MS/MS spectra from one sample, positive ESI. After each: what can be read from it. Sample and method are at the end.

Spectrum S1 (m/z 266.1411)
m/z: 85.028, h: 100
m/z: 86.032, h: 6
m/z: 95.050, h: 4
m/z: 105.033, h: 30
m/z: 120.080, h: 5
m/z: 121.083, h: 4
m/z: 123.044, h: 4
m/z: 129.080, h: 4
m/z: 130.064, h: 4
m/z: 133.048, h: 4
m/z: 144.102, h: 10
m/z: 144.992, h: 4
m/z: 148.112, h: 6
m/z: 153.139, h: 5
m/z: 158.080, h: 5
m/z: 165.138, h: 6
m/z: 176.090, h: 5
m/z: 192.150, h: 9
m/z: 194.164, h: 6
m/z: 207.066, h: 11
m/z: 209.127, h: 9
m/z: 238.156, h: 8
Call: The ion is C14H20NO4+. Class: Benzene and substituted derivatives. RT = 2.3 min.
Chance of each structure for C14H19NO4 [M+H]+: Benzoyl-carnitine, C[N+](C)(C)CC(CC(=O)[O-])OC(=O)c1ccccc1: 0.30; something else: 0.70

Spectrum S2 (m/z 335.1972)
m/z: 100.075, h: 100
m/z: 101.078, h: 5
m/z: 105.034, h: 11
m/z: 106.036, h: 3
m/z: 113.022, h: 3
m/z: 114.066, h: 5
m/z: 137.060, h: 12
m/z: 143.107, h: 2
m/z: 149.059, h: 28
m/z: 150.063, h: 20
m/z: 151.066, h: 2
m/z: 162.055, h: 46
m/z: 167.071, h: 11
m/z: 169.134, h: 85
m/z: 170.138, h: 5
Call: The ion is C18H27N2O4+. Class: Benzene and substituted derivatives. RT = 2.4 min

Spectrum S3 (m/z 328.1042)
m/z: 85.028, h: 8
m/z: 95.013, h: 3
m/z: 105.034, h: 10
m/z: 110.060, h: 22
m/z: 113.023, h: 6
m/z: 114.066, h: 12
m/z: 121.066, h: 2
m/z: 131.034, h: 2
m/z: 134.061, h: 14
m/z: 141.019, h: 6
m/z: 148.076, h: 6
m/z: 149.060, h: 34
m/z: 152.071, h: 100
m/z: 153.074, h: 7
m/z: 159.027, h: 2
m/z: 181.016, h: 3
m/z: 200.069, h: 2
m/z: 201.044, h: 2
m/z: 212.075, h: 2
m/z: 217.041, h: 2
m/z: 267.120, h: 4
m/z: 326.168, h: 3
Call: Assigned ions: 152.071 C8H10NO2+, 110.060 C6H8NO+. C14H17NO8, [M+H]+: Acetaminophen glucuronide or an isomer (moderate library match). CC(O)=Nc1ccc(OC2OC(C(=O)O)C(O)C(O)C2O)cc1. (Organic oxygen compounds > Organooxygen compounds). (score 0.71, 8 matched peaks). RT = 2.4 min

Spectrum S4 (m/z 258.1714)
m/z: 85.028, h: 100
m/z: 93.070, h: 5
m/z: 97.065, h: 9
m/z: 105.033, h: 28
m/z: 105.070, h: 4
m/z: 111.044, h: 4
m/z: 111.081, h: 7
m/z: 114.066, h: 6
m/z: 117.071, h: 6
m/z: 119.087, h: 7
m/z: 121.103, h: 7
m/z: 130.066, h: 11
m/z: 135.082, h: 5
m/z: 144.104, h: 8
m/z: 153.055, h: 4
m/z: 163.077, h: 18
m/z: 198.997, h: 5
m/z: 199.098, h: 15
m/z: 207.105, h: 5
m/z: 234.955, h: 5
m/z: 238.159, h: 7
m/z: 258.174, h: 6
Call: acylcarnitine; CAR 6:1; C13H23NO4; [M+H]+. RT = 2.5 min

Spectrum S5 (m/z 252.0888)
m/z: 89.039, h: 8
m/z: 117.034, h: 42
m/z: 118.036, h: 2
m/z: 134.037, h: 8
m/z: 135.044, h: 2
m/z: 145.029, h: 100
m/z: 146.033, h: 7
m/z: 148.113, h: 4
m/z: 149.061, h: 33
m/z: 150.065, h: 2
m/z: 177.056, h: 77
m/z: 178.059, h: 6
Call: The ion is C12H14NO5+. RT = 2.7 min

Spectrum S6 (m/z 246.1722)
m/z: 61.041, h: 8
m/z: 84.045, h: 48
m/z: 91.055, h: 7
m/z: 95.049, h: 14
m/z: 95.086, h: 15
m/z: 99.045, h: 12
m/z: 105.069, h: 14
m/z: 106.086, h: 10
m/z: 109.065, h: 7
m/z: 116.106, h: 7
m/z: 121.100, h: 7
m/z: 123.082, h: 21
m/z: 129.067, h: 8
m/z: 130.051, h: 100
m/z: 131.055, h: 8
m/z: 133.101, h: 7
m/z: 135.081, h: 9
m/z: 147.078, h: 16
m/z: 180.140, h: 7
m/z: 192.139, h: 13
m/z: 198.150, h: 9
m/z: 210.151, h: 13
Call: Main product ions: 130.051 C5H8NO3+, 95.086 C7H11+, 95.049 C6H7O+, 84.045 C4H6NO+. The ion is C12H24NO4+. RT = 2.7 min

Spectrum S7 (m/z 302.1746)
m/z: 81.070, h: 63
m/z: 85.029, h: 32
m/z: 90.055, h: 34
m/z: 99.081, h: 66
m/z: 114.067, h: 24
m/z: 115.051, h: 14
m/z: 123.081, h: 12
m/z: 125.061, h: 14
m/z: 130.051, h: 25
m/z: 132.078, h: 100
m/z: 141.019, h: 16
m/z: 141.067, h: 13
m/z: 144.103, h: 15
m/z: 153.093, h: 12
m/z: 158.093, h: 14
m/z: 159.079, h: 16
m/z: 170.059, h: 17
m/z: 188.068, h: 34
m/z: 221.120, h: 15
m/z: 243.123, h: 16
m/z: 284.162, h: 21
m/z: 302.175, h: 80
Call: Fragment formulas: 99.081 C6H11O+, 90.055 C3H8NO2+, 85.029 C4H5O2+, 81.070 C6H9+. Ion formula probably C18H24NO3+. RT = 2.7 min

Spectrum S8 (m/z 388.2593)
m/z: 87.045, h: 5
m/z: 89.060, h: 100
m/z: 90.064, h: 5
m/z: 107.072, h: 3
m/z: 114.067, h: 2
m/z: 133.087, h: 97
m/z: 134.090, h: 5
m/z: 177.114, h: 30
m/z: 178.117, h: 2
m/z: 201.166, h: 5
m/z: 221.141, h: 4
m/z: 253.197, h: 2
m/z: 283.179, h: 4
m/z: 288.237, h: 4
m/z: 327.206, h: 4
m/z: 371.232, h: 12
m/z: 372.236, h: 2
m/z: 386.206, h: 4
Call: The ion is C16H38NO9+. Class: Organooxygen compounds. RT = 2.8 min

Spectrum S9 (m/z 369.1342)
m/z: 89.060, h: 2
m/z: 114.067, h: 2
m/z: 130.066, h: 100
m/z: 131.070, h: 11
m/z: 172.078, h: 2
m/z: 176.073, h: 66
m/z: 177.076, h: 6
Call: Ion C16H21N2O8+, likely [M+NH4]+ of C16H17NO8; structure open. RT = 2.8 min.
Chance of each structure for C16H17NO8 [M+NH4]+: O=C(O)Cc1cn(C2OC(C(=O)O)C(O)C(O)C2O)c2ccccc12 (in silico): 0.13; Indolylacetylglucuronide, O=C(Cc1c[nH]c2ccccc12)OC1OC(C(=O)O)C(O)C(O)C1O: 0.05; something else: 0.82

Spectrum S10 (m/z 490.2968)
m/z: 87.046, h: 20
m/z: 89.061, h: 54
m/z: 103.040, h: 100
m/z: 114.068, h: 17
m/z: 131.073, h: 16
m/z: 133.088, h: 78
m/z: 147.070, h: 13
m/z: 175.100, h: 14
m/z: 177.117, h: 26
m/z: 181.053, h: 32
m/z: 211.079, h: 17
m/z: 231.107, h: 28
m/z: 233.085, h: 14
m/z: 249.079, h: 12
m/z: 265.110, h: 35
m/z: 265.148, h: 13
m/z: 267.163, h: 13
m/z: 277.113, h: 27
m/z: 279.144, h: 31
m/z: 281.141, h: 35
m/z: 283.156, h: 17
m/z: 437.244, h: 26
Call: Unknown. RT = 3.1 min

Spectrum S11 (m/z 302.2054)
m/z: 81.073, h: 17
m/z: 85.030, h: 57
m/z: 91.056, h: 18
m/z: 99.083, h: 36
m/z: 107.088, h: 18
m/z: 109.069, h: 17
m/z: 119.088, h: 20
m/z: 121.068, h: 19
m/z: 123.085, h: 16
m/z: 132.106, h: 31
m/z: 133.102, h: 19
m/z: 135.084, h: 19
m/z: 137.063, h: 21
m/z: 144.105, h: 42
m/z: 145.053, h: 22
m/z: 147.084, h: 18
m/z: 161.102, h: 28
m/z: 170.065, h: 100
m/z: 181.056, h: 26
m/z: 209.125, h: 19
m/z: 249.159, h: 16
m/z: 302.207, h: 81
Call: No confident match or formula. RT = 3.4 min

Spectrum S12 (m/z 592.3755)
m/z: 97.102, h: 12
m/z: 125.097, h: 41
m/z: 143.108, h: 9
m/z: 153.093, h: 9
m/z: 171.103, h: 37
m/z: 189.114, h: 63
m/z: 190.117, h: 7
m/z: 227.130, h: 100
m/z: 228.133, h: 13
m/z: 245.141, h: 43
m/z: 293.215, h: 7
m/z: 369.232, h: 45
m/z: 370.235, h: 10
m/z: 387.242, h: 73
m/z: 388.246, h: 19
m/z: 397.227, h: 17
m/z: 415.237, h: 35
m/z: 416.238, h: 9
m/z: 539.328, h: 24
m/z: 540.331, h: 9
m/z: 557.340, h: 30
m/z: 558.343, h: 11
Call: Assigned ions: 171.103 C9H15O3+, 125.097 C8H13O+. The ion is C29H54NO11+. RT = 5.7 min

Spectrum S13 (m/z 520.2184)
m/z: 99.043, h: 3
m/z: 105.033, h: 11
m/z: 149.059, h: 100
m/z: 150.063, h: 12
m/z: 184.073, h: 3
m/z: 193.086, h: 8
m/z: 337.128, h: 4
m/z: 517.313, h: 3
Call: Ion C26H34NO10+, likely [M+NH4]+ of C26H30O10; structure open. Class: Benzene and substituted derivatives. RT = 6.1 min.
Chance of each structure for C26H30O10 [M+NH4]+: O=C(CCC(=O)OCCOCCOC(=O)c1ccccc1)OCCOCCOC(=O)c1ccccc1 (in silico): 0.23; something else: 0.77

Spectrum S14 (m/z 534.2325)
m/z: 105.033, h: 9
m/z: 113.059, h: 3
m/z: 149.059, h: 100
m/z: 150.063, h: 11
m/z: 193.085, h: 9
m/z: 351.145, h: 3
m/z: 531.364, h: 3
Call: Fragments: 193.085 C11H13O3+, 149.059 C9H9O2+, 105.033 C7H5O+. Ion C27H36NO10+, likely [M+NH4]+ of C27H32O10; structure open. Class: Benzene and substituted derivatives. RT = 6.4 min.
Chance of each structure for C27H32O10 [M+NH4]+: O=C(CCCC(=O)OCCOCCOC(=O)c1ccccc1)OCCOCCOC(=O)c1ccccc1 (in silico): 0.17; CC(CC(=O)OCCOCCOC(=O)c1ccccc1)C(=O)OCCOCCOC(=O)c1ccccc1 (in silico): 0.03; something else: 0.80

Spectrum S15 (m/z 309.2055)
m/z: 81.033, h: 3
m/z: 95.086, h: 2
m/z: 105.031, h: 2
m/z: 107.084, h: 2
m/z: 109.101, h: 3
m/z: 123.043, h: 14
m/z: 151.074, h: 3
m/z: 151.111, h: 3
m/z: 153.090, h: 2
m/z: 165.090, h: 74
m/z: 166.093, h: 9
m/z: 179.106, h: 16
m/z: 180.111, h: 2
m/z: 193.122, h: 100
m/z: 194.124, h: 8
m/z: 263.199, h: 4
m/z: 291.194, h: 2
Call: Assigned ions: 193.122 C12H17O2+, 179.106 C11H15O2+, 165.090 C10H13O2+, 123.043 C7H7O2+. The ion is C18H29O4+. RT = 6.4 min

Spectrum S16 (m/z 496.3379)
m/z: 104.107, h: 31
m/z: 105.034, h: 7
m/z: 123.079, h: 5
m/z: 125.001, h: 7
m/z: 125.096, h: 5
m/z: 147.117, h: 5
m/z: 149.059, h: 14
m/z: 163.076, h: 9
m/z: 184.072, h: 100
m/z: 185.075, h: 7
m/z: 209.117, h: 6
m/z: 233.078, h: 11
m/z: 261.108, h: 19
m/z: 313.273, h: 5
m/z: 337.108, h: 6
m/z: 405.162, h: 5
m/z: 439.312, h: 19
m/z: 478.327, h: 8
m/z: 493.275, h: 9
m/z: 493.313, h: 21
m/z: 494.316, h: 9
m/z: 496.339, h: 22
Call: lysophosphatidylcholine; LPC 16:0; C24H50NO7P; [M+H]+. RT = 6.5 min

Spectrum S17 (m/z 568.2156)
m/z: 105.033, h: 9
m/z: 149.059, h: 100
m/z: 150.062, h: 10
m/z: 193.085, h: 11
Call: Ion C30H34NO10+, likely [M+NH4]+ of C30H30O10; structure open. RT = 6.7 min.
Chance of each structure for C30H30O10 [M+NH4]+: O=C(OCCOCCOC(=O)c1ccccc1C(=O)OCCOCCOC(=O)c1ccccc1)c1ccccc1 (in silico): 0.19; something else: 0.81

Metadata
Organism or sample type: Homo sapiens
Acquired on: impact
Extract: methanol-water (1:1)
Clinical group: type 1 diabetes
Material: feces
Method: C18 reverse phase, positive ESI, Bruker Maxis Impact
Study: SEED Grants - - Fecal
Tags: GNPS, SEED Grants, Metabolomics, Fecal
